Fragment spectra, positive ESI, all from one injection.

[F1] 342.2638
[60.0813=19 [C3H10N+] / 85.0283=100 [C4H5O2+] / 283.1890=9 [C16H27O4+ (C3H9N lost)] / 342.2625=33 [precursor]]
Interpretation: Fragments are those of a acylcarnitine. Mass fits CAR 12:1, C19H35NO4, as [M+H]+. Double-bond position and branching are not determined.

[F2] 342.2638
[60.0813=16 [C3H10N+] / 85.0285=100 [C4H5O2+] / 144.1014=5 [C7H14NO2+] / 283.1901=9 [C16H27O4+ (C3H9N lost)] / 342.2623=36 [precursor]]
Interpretation: CAR 12:1, C19H35NO4, [M+H]+; acylcarnitine by its class-specific fragments. The chain is known only by its carbons and double bonds.

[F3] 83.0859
[41.0392=70 [C3H5+ (C3H6 lost)] / 43.0545=9 [C3H7+ (C3H4 lost)] / 53.0390=16 [C4H5+ (C2H6 lost)] / 53.9387=6 / 54.9463=15 / 55.0547=100 [C4H7+ (C2H4 lost)]]
Interpretation: Composition C6H11+; not identified further. Confidence 0.94.

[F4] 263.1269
[55.0546=82 [C4H7+] / 57.0702=14 [C4H9+] / 73.0647=5 [C4H9O+] / 79.0545=7 [C6H7+] / 83.0850=53 [C6H11+] / 107.0496=19 [C7H7O+] / 129.0895=9 / 135.0437=100 [C8H7O2+] / 136.0455=6 / 157.8732=5]
Interpretation: Composition C15H19O4+; not identified further. Confidence 1.00.
Chance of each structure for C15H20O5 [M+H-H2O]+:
- 3-(4-carboxy-4-methylpentoxy)-4-methylbenzoic acid, Cc1ccc(C(=O)O)cc1OCCCC(C)(C)C(=O)O: 43%
- not listed: 57%

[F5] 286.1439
[69.0702=4 [C5H9+] / 112.0758=6 [C6H10NO+] / 115.0542=4 [C9H7+] / 135.0441=18 [C8H7O2+] / 143.0491=6 [C10H7O+] / 171.0435=6 [C11H7O2+] / 173.0593=4 [C11H9O2+] / 201.0545=100 [C12H9O3+ (C5H11N lost)] / 286.1435=26 [precursor]]
Interpretation: C17H19NO3, seen as [M+H]+. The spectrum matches Piperine, O=C(C=CC=Cc1ccc2c(c1)OCO2)N1CCCCC1 (MSI level 2). Stereochemistry is not determined.

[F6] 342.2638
[60.0812=19 [C3H10N+] / 85.0286=100 [C4H5O2+] / 144.1013=9 [C7H14NO2+] / 163.1463=4 / 181.1572=8 / 283.1887=25 [C16H27O4+ (C3H9N lost)] / 342.2621=36 [precursor]]
Interpretation: Level 3: CAR 12:1 | C19H35NO4 | [M+H]+.

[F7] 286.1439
[69.0698=5 [C5H9+] / 84.0807=5 [C5H10N+ tetrahydropyridinium (piperidine type)] / 112.0749=5 [C6H10NO+] / 115.0550=5 / 135.0437=24 [C8H7O2+] / 143.0495=7 [C10H7O+] / 171.0424=6 / 201.0538=100 [C12H9O3+ (C5H11N lost)] / 286.1425=36 [precursor]]
Interpretation: C17H19NO3, seen as [M+H]+. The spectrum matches Piperine, O=C(C=CC=Cc1ccc2c(c1)OCO2)N1CCCCC1 (MSI level 2). Isomers are not excluded.

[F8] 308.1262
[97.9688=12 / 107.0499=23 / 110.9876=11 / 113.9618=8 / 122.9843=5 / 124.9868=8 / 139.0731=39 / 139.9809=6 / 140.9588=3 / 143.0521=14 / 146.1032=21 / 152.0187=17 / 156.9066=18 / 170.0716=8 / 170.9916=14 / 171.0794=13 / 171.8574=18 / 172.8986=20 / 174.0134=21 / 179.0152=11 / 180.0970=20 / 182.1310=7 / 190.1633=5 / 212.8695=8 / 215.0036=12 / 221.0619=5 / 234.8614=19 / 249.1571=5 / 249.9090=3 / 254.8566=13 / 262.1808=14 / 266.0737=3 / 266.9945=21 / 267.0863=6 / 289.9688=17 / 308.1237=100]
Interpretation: Unassigned.

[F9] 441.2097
[157.0831=12 [C6H14NaO3+] / 199.0201=9 [C6H8NaO6+] / 217.0300=17 / 218.0345=7 / 247.1657=42 [C14H24NaO2+] / 265.1761=100 [C14H26NaO3+] / 266.1774=9 / 307.1720=6 / 441.2051=10 [precursor]]
Interpretation: C20H34NaO9+; most likely C20H34O9 as [M+Na]+. No structure assigned. Confidence 0.93.

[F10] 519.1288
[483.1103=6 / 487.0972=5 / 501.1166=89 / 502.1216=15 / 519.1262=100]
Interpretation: Unknown.

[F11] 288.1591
[143.0721=5 / 144.0801=6 [C10H10N+] / 172.1116=100 [C12H14N+] / 210.1265=14 [C15H16N+ (C2H6O3 lost)] / 224.1425=12 [C16H18N+ (CH2O2 + H2O lost)] / 252.1374=6 [C17H18NO+ (2 H2O lost)] / 270.1470=10]
Interpretation: [M+H]+, C17H21NO3, CCc1cccc2c3c([nH]c12)C(CC)(CC(=O)O)OCC3, Etodolac [level 2].

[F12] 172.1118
[117.0691=8 [C9H9+ (C3H5N lost)] / 143.0726=100 [C10H9N+•] / 144.0803=56 [C10H10N+ (C2H4 lost)] / 157.0883=9 / 172.1113=41 [precursor]]
Interpretation: C12H14N+; most likely C12H13N as [M+H]+. No structure assigned. Confidence 0.95.
Chance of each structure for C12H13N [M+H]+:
- CCc1c[nH]cc1-c1ccccc1 (in silico): 15%
- N-ethylnaphthalen-1-amine, CCNc1cccc2ccccc12: 14%
- N-ethylnaphthalen-2-amine, CCNc1ccc2ccccc2c1: 9%
- not listed: 62%

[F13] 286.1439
[84.0807=5 [C5H10N+ tetrahydropyridinium (piperidine type)] / 86.0959=4 [C5H12N+] / 112.0748=14 [C6H10NO+] / 115.0551=8 / 135.0434=20 [C8H7O2+] / 143.0482=6 [C10H7O+] / 164.8734=8 / 201.0538=100 [C12H9O3+ (C5H11N lost)] / 202.0546=5 / 286.1433=41 [precursor]]
Interpretation: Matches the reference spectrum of Piperine. Formula C17H19NO3, ion [M+H]+, structure O=C(C=CC=Cc1ccc2c(c1)OCO2)N1CCCCC1.

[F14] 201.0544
[108.0437=6 / 115.0539=100 [C9H7+ (C3H2O3 lost)] / 143.0488=47 [C10H7O+ (C2H2O2 lost)] / 159.0430=5 [C10H7O2+ (C2H2O lost)] / 171.0440=16 [C11H7O2+ (CH2O lost)] / 173.0582=6 / 201.0538=29 [precursor]]
Interpretation: Composition C12H9O3+; not identified further. Confidence 1.00.
Chance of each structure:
- Piperic Acid, O=C(O)C=CC=Cc1ccc2c(c1)OCO2 as [M+H-H2O]+: 30%
- 4-(1,3-benzodioxol-5-ylmethylidene)cyclobut-2-en-1-one, O=C1C=CC1=Cc1ccc2c(c1)OCO2 as [M+H]+: 3%
- not listed: 67%

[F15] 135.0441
[51.0232=18 [C4H3+ (C4H4O2 lost)] / 77.0388=100 [C6H5+ (C2H2O2 lost)] / 79.0539=28 [C6H7+ (C2O2 lost)] / 105.0335=16 [C7H5O+ (CH2O lost)] / 107.0484=6 [C7H7O+ (CO lost)] / 135.0438=56 [precursor]]
Interpretation: Composition C8H7O2+; not identified further. Confidence 1.00.

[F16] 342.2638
[60.0809=15 [C3H10N+] / 85.0285=100 [C4H5O2+] / 97.1011=4 [C7H13+] / 283.1891=7 [C16H27O4+ (C3H9N lost)] / 342.2625=32 [precursor]]
Interpretation: Level 3: CAR 12:1 | C19H35NO4 | [M+H]+. The chain is known only by its carbons and double bonds.

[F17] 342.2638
[60.0807=13 [C3H10N+] / 85.0286=100 [C4H5O2+] / 144.1004=4 / 163.1481=5 [C12H19+] / 181.1594=5 / 199.1664=4 / 210.0484=5 / 283.1888=17 [C16H27O4+ (C3H9N lost)] / 342.2619=27 [precursor]]
Interpretation: [M+H]+ of CAR 12:1, C19H35NO4 (rule-based lipid annotation). The chain is known only by its carbons and double bonds.

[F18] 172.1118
[143.0724=100 [C10H9N+•] / 144.0805=47 [C10H10N+ (C2H4 lost)] / 156.0777=6 / 157.0869=10 / 172.1118=40 [precursor]]
Interpretation: C12H14N+; most likely C12H13N as [M+H]+. No structure assigned. Confidence 0.95.
Chance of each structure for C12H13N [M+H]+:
- CCc1c[nH]cc1-c1ccccc1 (in silico): 15%
- N-ethylnaphthalen-1-amine, CCNc1cccc2ccccc12: 14%
- N-ethylnaphthalen-2-amine, CCNc1ccc2ccccc2c1: 9%
- not listed: 62%

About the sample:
Organism: Homo sapiens
Mass spectrometer: 6545 Q-TOF LC/MS
Dataset: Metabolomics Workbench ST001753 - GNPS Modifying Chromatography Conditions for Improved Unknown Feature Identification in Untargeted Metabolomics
Tags: GNPS
